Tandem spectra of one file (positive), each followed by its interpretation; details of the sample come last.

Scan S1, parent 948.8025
'313.2534': 4 C22H33O+
'339.2898': 4 C21H39O3+
'575.5001': 3
'601.5173': 57 C39H69O4+
'603.5336': 5 C39H71O4+
'623.5029': 3 C41H67O4+
'625.5180': 8 C41H69O4+
'627.5339': 19 C41H71O4+
'649.5185': 22 C43H69O4+
'651.5341': 16 C43H71O4+
'931.7743': 22 C61H103O6+ (NH3 lost)
'939.8131': 13
'945.7961': 3
'948.7997': 100 C61H106NO6+ (precursor)
What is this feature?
Level 3: TG 58:8 | C61H102O6 | [M+NH4]+. Elutes at 10.2 min.

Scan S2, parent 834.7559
'184.0722': 3
'339.2884': 1
'535.4730': 7 C34H63O4+
'537.4871': 17 C34H65O4+
'549.4885': 6 C35H65O4+
'561.4866': 24 C36H65O4+
'563.5042': 10 C36H67O4+
'575.5028': 17 C37H67O4+
'577.5208': 6 C37H69O4+
'589.5166': 3
'599.5039': 59
'651.5303': 35
'832.1150': 1
'834.7556': 100 C52H100NO6+ (precursor)
What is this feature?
triacylglycerol; TG 49:2; C52H96O6; [M+NH4]+. Elutes at 10.2 min.

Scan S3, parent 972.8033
'339.2894': 3 C21H39O3+
'625.5194': 15 C41H69O4+
'627.5355': 3 C41H71O4+
'649.5179': 2 C43H69O4+
'651.5345': 13 C43H71O4+
'673.5180': 3 C45H69O4+
'878.7260': 2 C56H96NO6+ (C7H10 lost)
'903.7396': 2
'905.7487': 1
'954.7611': 10
'955.7756': 5 C63H103O6+ (NH3 lost)
'963.6890': 2
'963.8121': 10
'972.8006': 100 C63H106NO6+ (precursor)
What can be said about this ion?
Lipid: TG 60:10 (C63H102O6, [M+NH4]+). Elutes at 10.2 min.

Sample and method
Source: Mus musculus
Study design: Agouti mouse dams were fed control, Mediterranean or western diets before and during pregnancy and lactation. Plasma lipidomics of offspring at about 10 months of age tests whether prenatal diet changes lipid composition and metabolic risk.
This injection: treatment: western diet (maternal); time: 10.3 months of age; method: QTOF positive mode; material: plasma
Study: Metabolomics Workbench ST000779 - GNPS - Lipidomics pilot project for mice exposure to bisphenol A and high fat diets
